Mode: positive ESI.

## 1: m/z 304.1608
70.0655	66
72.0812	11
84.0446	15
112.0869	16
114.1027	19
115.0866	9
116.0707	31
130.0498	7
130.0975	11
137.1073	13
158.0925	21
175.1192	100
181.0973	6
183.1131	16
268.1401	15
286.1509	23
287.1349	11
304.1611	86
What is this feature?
Likely formula C11H21N5O5 ([M+H]+, ion C11H22N5O5+). RT 1.0 min.
Fragment ions: 304.1611 precursor; 287.1349 C11H19N4O5+ (NH3 lost); 286.1509 C11H20N5O4+ (H2O lost); 268.1401 C11H18N5O3+ (2 H2O lost); 183.1131 C9H15N2O2+; 181.0973 C9H13N2O2+; 175.1192 C6H15N4O2+; 158.0925 C6H12N3O2+; 137.1073 C8H13N2+; 130.0975 C5H12N3O+; 130.0498 C5H8NO3+; 116.0707 C5H10NO2+; 115.0866 C5H11N2O+; 114.1027 C5H12N3+; 112.0869 C5H10N3+; 84.0446 C4H6NO+; 72.0812 C4H10N+; 70.0655 C4H8N+
Chance of each structure for C11H21N5O5 [M+H]+: gamma-Glutamylarginine, N=C(N)NCCCC(NC(=O)CCC(N)C(=O)O)C(=O)O 0.45; something else 0.55

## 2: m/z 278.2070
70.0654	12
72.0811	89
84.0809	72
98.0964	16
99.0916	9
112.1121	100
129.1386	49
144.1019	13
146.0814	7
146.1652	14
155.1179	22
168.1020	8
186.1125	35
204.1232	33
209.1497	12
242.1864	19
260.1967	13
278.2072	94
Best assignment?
Likely formula C12H27N3O4 ([M+H]+, ion C12H28N3O4+). RT 0.9 min.
Fragment ions: 278.2072 precursor; 260.1967 C12H26N3O3+ (H2O lost); 242.1864 C12H24N3O2+ (2 H2O lost); 209.1497 C8H21N2O4+ (C4H7N lost); 204.1232 C9H18NO4+ (C3H10N2 lost); 186.1125 C9H16NO3+ (C3H12N2O lost); 168.1020 C9H14NO2+; 146.1652 C7H20N3+; 146.0814 C6H12NO3+; 144.1019 C7H14NO2+; 129.1386 C7H17N2+; 112.1121 C7H14N+; 99.0916 C5H11N2+; 98.0964 C6H12N+; 84.0809 C5H10N+; 72.0811 C4H10N+; 70.0654 C4H8N+

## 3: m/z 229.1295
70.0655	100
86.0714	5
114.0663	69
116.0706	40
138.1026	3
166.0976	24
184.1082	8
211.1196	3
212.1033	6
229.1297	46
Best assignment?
Putatively N(delta)-(5-Methyl-4-oxo-2-imidazolin-2-yl)ornithine (C9H16N4O3, [M+H]+): CC1N=C(NCCCC(N)C(=O)O)NC1=O Could also be Cc1[nH]c(NCCCC(N)C(=O)O)nc1O. Compound class: Carboxylic acids and derivatives. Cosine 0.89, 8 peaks. RT 1.0 min.
Fragment ions: 229.1297 precursor; 212.1033 C9H14N3O3+ (NH3 lost); 211.1196 C9H15N4O2+ (H2O lost); 184.1082 C8H14N3O2+ (CH3NO lost); 166.0976 C8H12N3O+ (CH5NO2 lost); 116.0706 C5H10NO2+; 114.0663 C4H8N3O+; 86.0714 C3H8N3+; 70.0655 C4H8N+

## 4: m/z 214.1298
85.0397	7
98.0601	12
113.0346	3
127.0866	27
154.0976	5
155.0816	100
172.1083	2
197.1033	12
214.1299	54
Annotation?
Ion formula C8H16N5O2+; adduct and structure open. Likely class: Carboxylic acids and derivatives. RT 1.1 min.
Fragment ions: 214.1299 precursor; 197.1033 C8H13N4O2+ (NH3 lost); 155.0816 C7H11N2O2+ (CH5N3 lost); 154.0976 C7H12N3O+ (CH4N2O lost); 127.0866 C6H11N2O+ (C2H5N3O lost); 98.0601 C5H8NO+; 85.0397 C3H5N2O+

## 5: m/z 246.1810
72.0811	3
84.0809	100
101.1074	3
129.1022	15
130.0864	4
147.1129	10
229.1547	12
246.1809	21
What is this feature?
Likely formula C11H23N3O3 ([M+H]+, ion C11H24N3O3+). Likely class: Carboxylic acids and derivatives. RT 1.0 min.
Fragment ions: 246.1809 precursor; 229.1547 C11H21N2O3+ (NH3 lost); 147.1129 C6H15N2O2+ (C5H9NO lost); 130.0864 C6H12NO2+; 129.1022 C6H13N2O+; 84.0809 C5H10N+
Chance of each structure for C11H23N3O3 [M+H]+: Lysylvaline, CC(C)C(NC(=O)C(N)CCCCN)C(=O)O 0.30; Valyllysine, CC(C)C(N)C(=O)NC(CCCCN)C(=O)O 0.05; something else 0.65

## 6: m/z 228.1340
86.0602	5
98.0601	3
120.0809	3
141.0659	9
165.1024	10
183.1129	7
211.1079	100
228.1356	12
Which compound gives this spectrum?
Ion formula C10H18N3O3+; adduct and structure open. Likely class: Carboxylic acids and derivatives. RT 1.1 min.
Fragment ions: 228.1356 precursor; 211.1079 C10H15N2O3+ (NH3 lost); 183.1129 C9H15N2O2+ (CH3NO lost); 165.1024 C9H13N2O+ (CH5NO2 lost); 141.0659 C6H9N2O2+ (C4H9NO lost); 86.0602 C4H8NO+

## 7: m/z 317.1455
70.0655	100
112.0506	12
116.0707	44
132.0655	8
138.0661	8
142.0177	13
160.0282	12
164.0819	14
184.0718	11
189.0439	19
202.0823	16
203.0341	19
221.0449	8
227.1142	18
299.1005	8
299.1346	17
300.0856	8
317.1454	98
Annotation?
Ion formula C12H21N4O6+; adduct and structure open. Likely class: Carboxylic acids and derivatives. RT 1.1 min.
Fragment ions: 317.1454 precursor; 299.1346 C12H19N4O5+ (H2O lost); 227.1142 C9H15N4O3+ (C3H6O3 lost); 202.0823 C7H12N3O4+; 184.0718 C7H10N3O3+; 164.0819 C8H10N3O+; 138.0661 C6H8N3O+; 132.0655 C5H10NO3+; 116.0707 C5H10NO2+; 112.0506 C4H6N3O+; 70.0655 C4H8N+

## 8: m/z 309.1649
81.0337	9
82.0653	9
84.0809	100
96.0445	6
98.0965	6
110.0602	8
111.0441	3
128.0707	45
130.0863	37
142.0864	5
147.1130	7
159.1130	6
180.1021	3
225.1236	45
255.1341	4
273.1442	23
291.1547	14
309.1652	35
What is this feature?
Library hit: fructosyl-lysine; C12H24N2O7; [M+H]+; NC(CCCCNCC(=O)C(O)C(O)C(O)CO)C(=O)O. Class: Carboxylic acids and derivatives. RT 1.0 min.
Fragment ions: 309.1652 precursor; 291.1547 C12H23N2O6+ (H2O lost); 273.1442 C12H21N2O5+ (2 H2O lost); 255.1341 C12H19N2O4+ (3 H2O lost); 225.1236 C11H17N2O3+ (CH8O4 lost); 180.1021 C10H14NO2+; 159.1130 C7H15N2O2+ (*CNCCCCC(N)C(=O)O); 147.1130 C6H15N2O2+ (*NCCCCC(N)C(=O)O); 130.0863 C6H12NO2+ (*CCCCC(N)C(=O)O); 128.0707 C6H10NO2+; 111.0441 C6H7O2+; 110.0602 C6H8NO+; 98.0965 C6H12N+; 96.0445 C5H6NO+; 84.0809 C5H10N+; 82.0653 C5H8N+; 81.0337 C5H5O+

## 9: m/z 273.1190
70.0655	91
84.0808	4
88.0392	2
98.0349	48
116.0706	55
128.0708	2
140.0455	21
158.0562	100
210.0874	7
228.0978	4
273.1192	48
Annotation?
Likely formula C10H16N4O5 ([M+H]+, ion C10H17N4O5+). Likely class: Carboxylic acids and derivatives. RT 1.0 min.
Fragment ions: 273.1192 precursor; 210.0874 C9H12N3O3+ (CH5NO2 lost); 158.0562 C5H8N3O3+; 140.0455 C5H6N3O2+; 116.0706 C5H10NO2+; 98.0349 C3H4N3O+; 70.0655 C4H8N+
Chance of each structure for C10H16N4O5 [M+H]+: NC(CCCN=C1NC(=O)C(CC(=O)O)N1)C(=O)O (in silico) 0.21; something else 0.79

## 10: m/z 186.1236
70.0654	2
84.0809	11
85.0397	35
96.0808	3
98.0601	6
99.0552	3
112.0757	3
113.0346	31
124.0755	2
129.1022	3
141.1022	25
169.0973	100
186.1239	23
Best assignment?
Ion formula C8H16N3O2+; adduct and structure open. Likely class: Carboxylic acids and derivatives. RT 1.0 min.
Fragment ions: 186.1239 precursor; 169.0973 C8H13N2O2+ (NH3 lost); 141.1022 C7H13N2O+ (CH3NO lost); 113.0346 C4H5N2O2+ (C4H11N lost); 98.0601 C5H8NO+ (C3H8N2O lost); 85.0397 C3H5N2O+; 84.0809 C5H10N+
Chance of each structure for C8H15N3O2 [M+H]+: NCCCCC1NC(=O)CNC1=O 0.34; something else 0.66

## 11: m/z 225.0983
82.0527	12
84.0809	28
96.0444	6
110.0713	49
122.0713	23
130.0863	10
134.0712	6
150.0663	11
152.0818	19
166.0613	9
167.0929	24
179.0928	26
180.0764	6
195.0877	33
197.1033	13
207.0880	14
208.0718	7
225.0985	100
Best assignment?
Ion formula C9H13N4O3+; adduct and structure open. RT 1.0 min.
Fragment ions: 225.0985 precursor; 208.0718 C9H10N3O3+ (NH3 lost); 207.0880 C9H11N4O2+ (H2O lost); 197.1033 C8H13N4O2+ (CO lost); 195.0877 C8H11N4O2+ (CH2O lost); 180.0764 C8H10N3O2+ (CH3NO lost); 179.0928 C8H11N4O+ (CH2O2 lost); 167.0929 C7H11N4O+ (C2H2O2 lost); 166.0613 C7H8N3O2+ (C2H5NO lost); 152.0818 C7H10N3O+ (C2H3NO2 lost); 150.0663 C7H8N3O+ (C2H5NO2 lost); 134.0712 C7H8N3+ (C2H5NO3 lost); 130.0863 C6H12NO2+ (C3HN3O lost); 122.0713 C6H8N3+; 110.0713 C5H8N3+; 96.0444 C5H6NO+; 84.0809 C5H10N+

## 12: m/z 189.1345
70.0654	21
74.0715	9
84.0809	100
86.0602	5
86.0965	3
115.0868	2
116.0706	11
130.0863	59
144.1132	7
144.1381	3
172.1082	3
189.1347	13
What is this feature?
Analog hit: Arginine | N=C(N)NCCCC(N)C(=O)O | [M+H]+ | delta +14.0157 | +CH2. (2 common, 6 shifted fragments) So [M+H]+ of C7H16N4O2. Reads as one more CH2 (methylated form or homolog). Treat the relationship as a lead only. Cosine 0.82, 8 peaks. RT 1.0 min.
Fragment ions: 189.1347 precursor; 172.1082 C7H14N3O2+ (NH3 lost); 144.1132 C6H14N3O+ (CH3NO lost); 130.0863 C6H12NO2+ (CH5N3 lost); 116.0706 C5H10NO2+ (C2H7N3 lost); 115.0868 C5H11N2O+ (C2H6N2O lost); 86.0965 C5H12N+; 84.0809 C5H10N+; 70.0654 C4H8N+

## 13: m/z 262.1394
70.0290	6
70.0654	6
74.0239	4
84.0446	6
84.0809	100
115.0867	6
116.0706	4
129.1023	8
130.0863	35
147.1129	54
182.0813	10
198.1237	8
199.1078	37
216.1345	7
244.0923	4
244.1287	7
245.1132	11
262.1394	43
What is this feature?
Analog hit: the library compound | NC(CCCCNC(=O)CCC(N)C(=O)O)C(=O)O | [M+H]+ | delta -14.0157 | -CH2. (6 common, 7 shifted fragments) So [M+H]+ of C10H19N3O5. The scaffold is a hypothesis. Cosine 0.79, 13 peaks. RT 1.1 min.
Fragment ions: 262.1394 precursor; 245.1132 C10H17N2O5+ (NH3 lost); 244.1287 C10H18N3O4+ (H2O lost); 199.1078 C9H15N2O3+ (CH5NO2 lost); 147.1129 C6H15N2O2+; 130.0863 C6H12NO2+; 129.1023 C6H13N2O+; 116.0706 C5H10NO2+; 115.0867 C5H11N2O+; 84.0809 C5H10N+; 84.0446 C4H6NO+; 70.0654 C4H8N+; 70.0290 C3H4NO+

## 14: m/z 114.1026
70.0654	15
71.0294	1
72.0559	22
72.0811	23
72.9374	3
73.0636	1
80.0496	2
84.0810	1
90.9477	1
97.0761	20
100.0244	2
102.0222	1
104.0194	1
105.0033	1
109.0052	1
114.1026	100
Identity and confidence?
Ion formula C5H12N3+; adduct and structure open. Likely class: Organonitrogen compounds. RT 0.9 min.
Fragment ions: 114.1026 precursor; 97.0761 C5H9N2+ (NH3 lost); 72.0811 C4H10N+ (CH2N2 lost); 70.0654 C4H8N+ (CH4N2 lost)

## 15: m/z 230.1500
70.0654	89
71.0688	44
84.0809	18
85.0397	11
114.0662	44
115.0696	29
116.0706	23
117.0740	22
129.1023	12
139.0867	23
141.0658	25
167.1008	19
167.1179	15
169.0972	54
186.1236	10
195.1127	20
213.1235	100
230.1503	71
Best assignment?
Likely formula C10H19N3O3 ([M+H]+, ion C10H20N3O3+). RT 1.0 min.
Fragment ions: 230.1503 precursor; 213.1235 C10H17N2O3+ (NH3 lost); 195.1127 C10H15N2O2+ (H2O + NH3 lost); 186.1236 C8H16N3O2+ (C2H4O lost); 169.0972 C8H13N2O2+ (C2H7NO lost); 167.1179 C9H15N2O+ (CH5NO2 lost); 141.0658 C6H9N2O2+ (C4H11NO lost); 139.0867 C7H11N2O+ (C3H9NO2 lost); 129.1023 C6H13N2O+; 116.0706 C5H10NO2+; 114.0662 C4H8N3O+; 85.0397 C3H5N2O+; 84.0809 C5H10N+; 70.0654 C4H8N+
Chance of each structure for C10H19N3O3 [M+H]+: CC(O)C1NC(=O)C(CCCCN)NC1=O (in silico) 0.13; something else 0.87

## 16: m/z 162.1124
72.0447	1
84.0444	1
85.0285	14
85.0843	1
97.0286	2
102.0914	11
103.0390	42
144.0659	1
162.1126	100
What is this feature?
Ion formula C7H16NO3+; adduct and structure open. RT 1.0 min.
Fragment ions: 162.1126 precursor; 103.0390 C4H7O3+ (C3H9N lost); 102.0914 C5H12NO+ (C2H4O2 lost); 85.0285 C4H5O2+ (C3H11NO lost)

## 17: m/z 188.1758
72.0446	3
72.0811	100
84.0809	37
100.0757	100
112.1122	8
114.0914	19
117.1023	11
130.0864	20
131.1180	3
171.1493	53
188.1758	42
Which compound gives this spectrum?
Putatively N1-Acetylspermidine (C9H21N3O, [M+H]+): CC(=O)NCCCNCCCCN. RT 0.9 min.
Fragment ions: 188.1758 precursor; 171.1493 C9H19N2O+ (NH3 lost); 131.1180 C6H15N2O+ (*CNCCCNC(C)=O); 117.1023 C5H13N2O+ (*NCCCNC(C)=O); 114.0914 C6H12NO+ (C3H10N2 lost); 112.1122 C7H14N+ (C2H8N2O lost); 100.0757 C5H10NO+ (*CCCNC(C)=O); 84.0809 C5H10N+; 72.0811 C4H10N+ (*CCCCN); 72.0446 C3H6NO+

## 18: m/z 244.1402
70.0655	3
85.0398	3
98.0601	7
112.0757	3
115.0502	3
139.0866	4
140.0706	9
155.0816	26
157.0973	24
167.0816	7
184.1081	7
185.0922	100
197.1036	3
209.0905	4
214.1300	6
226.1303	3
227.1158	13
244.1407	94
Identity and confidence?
Likely formula C9H17N5O3 ([M+H]+, ion C9H18N5O3+). Likely class: Carboxylic acids and derivatives. RT 1.0 min.
Fragment ions: 244.1407 precursor; 214.1300 C8H16N5O2+ (CH2O lost); 185.0922 C8H13N2O3+ (CH5N3 lost); 184.1081 C8H14N3O2+ (CH4N2O lost); 167.0816 C8H11N2O2+ (CH7N3O lost); 157.0973 C7H13N2O2+ (C2H5N3O lost); 155.0816 C7H11N2O2+ (C2H7N3O lost); 140.0706 C7H10NO2+; 98.0601 C5H8NO+

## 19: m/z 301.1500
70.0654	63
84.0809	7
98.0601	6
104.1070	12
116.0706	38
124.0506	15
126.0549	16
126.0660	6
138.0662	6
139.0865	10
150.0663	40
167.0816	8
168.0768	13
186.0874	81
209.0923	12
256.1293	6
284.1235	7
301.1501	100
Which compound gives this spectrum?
Ion formula C12H21N4O5+; adduct and structure open. RT 1.1 min.
Fragment ions: 301.1501 precursor; 284.1235 C12H18N3O5+ (NH3 lost); 256.1293 C11H18N3O4+ (CH3NO lost); 209.0923 C10H13N2O3+ (C2H8N2O2 lost); 186.0874 C7H12N3O3+; 168.0768 C7H10N3O2+; 167.0816 C8H11N2O2+; 150.0663 C7H8N3O+; 139.0865 C7H11N2O+; 138.0662 C6H8N3O+; 126.0660 C5H8N3O+; 126.0549 C6H8NO2+; 124.0506 C5H6N3O+; 116.0706 C5H10NO2+; 104.1070 C5H14NO+; 98.0601 C5H8NO+; 84.0809 C5H10N+; 70.0654 C4H8N+

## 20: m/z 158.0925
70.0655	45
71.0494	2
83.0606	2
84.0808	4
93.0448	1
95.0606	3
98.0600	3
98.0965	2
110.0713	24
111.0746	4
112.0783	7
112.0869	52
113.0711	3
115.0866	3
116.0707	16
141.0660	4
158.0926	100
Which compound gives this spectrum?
Likely formula C6H11N3O2 ([M+H]+, ion C6H12N3O2+). Likely class: Carboxylic acids and derivatives. RT 0.9 min.
Fragment ions: 158.0926 precursor; 141.0660 C6H9N2O2+ (NH3 lost); 116.0707 C5H10NO2+ (CH2N2 lost); 115.0866 C5H11N2O+ (HNCO lost); 113.0711 C5H9N2O+ (CH3NO lost); 112.0869 C5H10N3+ (CH2O2 lost); 110.0713 C5H8N3+ (CH4O2 lost); 98.0600 C5H8NO+ (CH4N2O lost); 95.0606 C5H7N2+ (CH5NO2 lost); 84.0808 C5H10N+ (CH2N2O2 lost); 70.0655 C4H8N+ (C2H4N2O2 lost)
Chance of each structure for C6H11N3O2 [M+H]+: 2-amino-5-(cyanoamino)pentanoic acid, N#CNCCCC(N)C(=O)O 0.30; NC1=NCCCC(C(=O)O)N1 0.23; 2-amino-2-(propyliminomethylimino)acetic acid, CCCN=CN=C(N)C(=O)O 0.04; something else 0.43

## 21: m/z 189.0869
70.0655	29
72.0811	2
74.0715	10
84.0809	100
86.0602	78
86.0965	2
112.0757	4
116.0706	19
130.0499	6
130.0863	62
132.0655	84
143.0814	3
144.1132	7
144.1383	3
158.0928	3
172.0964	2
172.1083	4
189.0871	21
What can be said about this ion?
Ion formula C7H13N2O4+; adduct and structure open. RT 1.0 min.
Fragment ions: 189.0871 precursor; 132.0655 C5H10NO3+ (C2H3NO lost); 130.0863 C6H12NO2+ (CHNO2 lost); 130.0499 C5H8NO3+ (C2H5NO lost); 116.0706 C5H10NO2+ (C2H3NO2 lost); 86.0602 C4H8NO+; 84.0809 C5H10N+; 70.0655 C4H8N+

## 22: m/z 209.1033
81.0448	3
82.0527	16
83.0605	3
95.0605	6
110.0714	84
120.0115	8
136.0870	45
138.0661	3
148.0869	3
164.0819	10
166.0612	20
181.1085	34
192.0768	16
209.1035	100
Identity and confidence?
Ion formula C9H13N4O2+; adduct and structure open. RT 1.0 min.
Fragment ions: 209.1035 precursor; 192.0768 C9H10N3O2+ (NH3 lost); 181.1085 C8H13N4O+ (CO lost); 166.0612 C7H8N3O2+ (C2H5N lost); 164.0819 C8H10N3O+ (CH3NO lost); 136.0870 C7H10N3+ (C2H3NO2 lost); 110.0714 C5H8N3+ (C4H5NO2 lost); 95.0605 C5H7N2+

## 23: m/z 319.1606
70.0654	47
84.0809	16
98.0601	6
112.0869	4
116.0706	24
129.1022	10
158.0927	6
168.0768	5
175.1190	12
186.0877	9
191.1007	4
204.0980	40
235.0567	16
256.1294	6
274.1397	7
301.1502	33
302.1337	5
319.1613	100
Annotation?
Likely formula C12H22N4O6 ([M+H]+, ion C12H23N4O6+). Likely class: Carboxylic acids and derivatives. RT 1.0 min.
Fragment ions: 319.1613 precursor; 302.1337 C12H20N3O6+ (NH3 lost); 301.1502 C12H21N4O5+ (H2O lost); 274.1397 C11H20N3O5+ (CH3NO lost); 256.1294 C11H18N3O4+ (CH5NO2 lost); 204.0980 C7H14N3O4+; 186.0877 C7H12N3O3+; 175.1190 C6H15N4O2+; 168.0768 C7H10N3O2+; 158.0927 C6H12N3O2+; 129.1022 C6H13N2O+; 116.0706 C5H10NO2+; 112.0869 C5H10N3+; 98.0601 C5H8NO+; 84.0809 C5H10N+; 70.0654 C4H8N+
Chance of each structure for C12H22N4O6 [M+H]+: Imidazolone A, NC(CCCN=C1NC(=O)C(CC(O)C(O)CO)N1)C(=O)O 0.32; NC1=NC(CC(O)C(O)CO)C(=O)N1CCCC(N)C(=O)O 0.09; N=C1NC(=O)C(CC(O)C(O)CO)N1CCCC(N)C(=O)O 0.07; CC1(O)NC(=NCCCC(N)C(=O)O)NC(C)(C(=O)O)C1O 0.04; something else 0.48

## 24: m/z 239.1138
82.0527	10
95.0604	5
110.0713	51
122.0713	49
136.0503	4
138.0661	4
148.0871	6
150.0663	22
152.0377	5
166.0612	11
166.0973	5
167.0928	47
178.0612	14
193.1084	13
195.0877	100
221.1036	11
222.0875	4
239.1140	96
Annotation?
Likely formula C10H14N4O3 ([M+H]+, ion C10H15N4O3+). Likely class: Carboxylic acids and derivatives. RT 1.0 min.
Fragment ions: 239.1140 precursor; 221.1036 C10H13N4O2+ (H2O lost); 195.0877 C8H11N4O2+ (C2H4O lost); 193.1084 C9H13N4O+ (CH2O2 lost); 178.0612 C8H8N3O2+ (C2H7NO lost); 167.0928 C7H11N4O+ (C3H4O2 lost); 166.0973 C8H12N3O+ (C2H3NO2 lost); 166.0612 C7H8N3O2+ (C3H7NO lost); 150.0663 C7H8N3O+ (C3H7NO2 lost); 148.0871 C8H10N3+ (C2H5NO3 lost); 122.0713 C6H8N3+; 110.0713 C5H8N3+; 95.0604 C5H7N2+
Chance of each structure: CC(O)C1NC(=O)C(Cc2cnc[nH]2)NC1=O as [M+H]+ (in silico) 0.13; Thr-His, CC(O)C(N)C(=O)NC(Cc1cnc[nH]1)C(=O)O as [M+H-H2O]+ 0.10; something else 0.77

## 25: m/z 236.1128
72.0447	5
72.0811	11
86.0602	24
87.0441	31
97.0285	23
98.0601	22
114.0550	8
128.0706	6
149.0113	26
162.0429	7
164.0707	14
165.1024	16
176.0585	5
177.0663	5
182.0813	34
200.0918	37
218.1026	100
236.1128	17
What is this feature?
Likely formula C9H17NO6 ([M+H]+, ion C9H18NO6+). Likely class: Carboxylic acids and derivatives. RT 1.0 min.
Fragment ions: 236.1128 precursor; 218.1026 C9H16NO5+ (H2O lost); 200.0918 C9H14NO4+ (2 H2O lost); 182.0813 C9H12NO3+ (3 H2O lost); 164.0707 C9H10NO2+ (H8O4 lost); 128.0706 C6H10NO2+; 114.0550 C5H8NO2+; 98.0601 C5H8NO+; 97.0285 C5H5O2+; 87.0441 C4H7O2+; 86.0602 C4H8NO+; 72.0811 C4H10N+; 72.0447 C3H6NO+

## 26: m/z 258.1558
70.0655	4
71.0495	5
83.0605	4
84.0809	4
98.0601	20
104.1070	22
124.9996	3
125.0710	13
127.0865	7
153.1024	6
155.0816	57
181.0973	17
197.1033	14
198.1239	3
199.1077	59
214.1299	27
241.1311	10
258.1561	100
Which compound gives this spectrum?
Likely formula C10H19N5O3 ([M+H]+, ion C10H20N5O3+). RT 1.1 min.
Fragment ions: 258.1561 precursor; 214.1299 C8H16N5O2+ (C2H4O lost); 199.1077 C9H15N2O3+ (CH5N3 lost); 198.1239 C9H16N3O2+ (CH4N2O lost); 197.1033 C8H13N4O2+ (C2H7NO lost); 181.0973 C9H13N2O2+ (CH7N3O lost); 155.0816 C7H11N2O2+; 153.1024 C8H13N2O+; 127.0865 C6H11N2O+; 125.0710 C6H9N2O+; 104.1070 C5H14NO+; 98.0601 C5H8NO+; 84.0809 C5H10N+; 83.0605 C4H7N2+; 71.0495 C4H7O+; 70.0655 C4H8N+
Chance of each structure for C10H19N5O3 [M+H]+: CC(O)C1NC(=O)C(CCCNC(=N)N)NC1=O (in silico) 0.16; something else 0.84

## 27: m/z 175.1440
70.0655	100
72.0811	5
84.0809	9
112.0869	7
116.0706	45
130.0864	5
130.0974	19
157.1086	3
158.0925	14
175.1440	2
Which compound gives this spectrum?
Ion formula C8H19N2O2+; adduct and structure open. Likely class: Carboxylic acids and derivatives. RT 0.9 min.
Fragment ions: 175.1440 precursor; 130.0864 C6H12NO2+ (C2H7N lost); 116.0706 C5H10NO2+ (C3H9N lost); 84.0809 C5H10N+ (C3H9NO2 lost); 72.0811 C4H10N+; 70.0655 C4H8N+

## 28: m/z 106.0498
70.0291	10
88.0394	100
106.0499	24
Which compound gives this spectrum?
Likely formula C3H7NO3 ([M+H]+, ion C3H8NO3+). RT 1.1 min.
Fragment ions: 106.0499 precursor; 88.0394 C3H6NO2+ (H2O lost); 70.0291 C3H4NO+ (2 H2O lost)
Chance of each structure for C3H7NO3 [M+H]+: SERINE, NC(CO)C(=O)O 0.09; 3,3-dihydroxypropanamide, NC(=O)CC(O)O 0.05; something else 0.86

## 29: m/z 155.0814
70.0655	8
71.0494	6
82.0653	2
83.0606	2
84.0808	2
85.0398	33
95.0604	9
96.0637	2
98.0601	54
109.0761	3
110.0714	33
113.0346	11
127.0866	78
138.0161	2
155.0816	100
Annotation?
Ion formula C7H11N2O2+; adduct and structure open. Possibly formed in the source. Possibly an in-source product of scan 26. RT 1.1 min.
Fragment ions: 155.0816 precursor; 127.0866 C6H11N2O+ (CO lost); 113.0346 C4H5N2O2+ (C3H6 lost); 98.0601 C5H8NO+ (C2H3NO lost); 95.0604 C5H7N2+ (C2H4O2 lost); 85.0398 C3H5N2O+ (C4H6O lost); 71.0494 C4H7O+ (C3H4N2O lost); 70.0655 C4H8N+ (C3H3NO2 lost)

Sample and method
Organism or sample type: Ampelomyces
MS platform: Q Exactive
Preparation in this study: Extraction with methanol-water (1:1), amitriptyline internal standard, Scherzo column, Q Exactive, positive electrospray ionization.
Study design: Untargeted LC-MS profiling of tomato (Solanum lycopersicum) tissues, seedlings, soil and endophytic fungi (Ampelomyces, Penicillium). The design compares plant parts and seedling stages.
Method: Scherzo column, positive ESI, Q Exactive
Material: fungal Mycelia
Time: 1 month
Extract: methanol-water (1:1)
Study: Tomato Endophyte Positive Mode
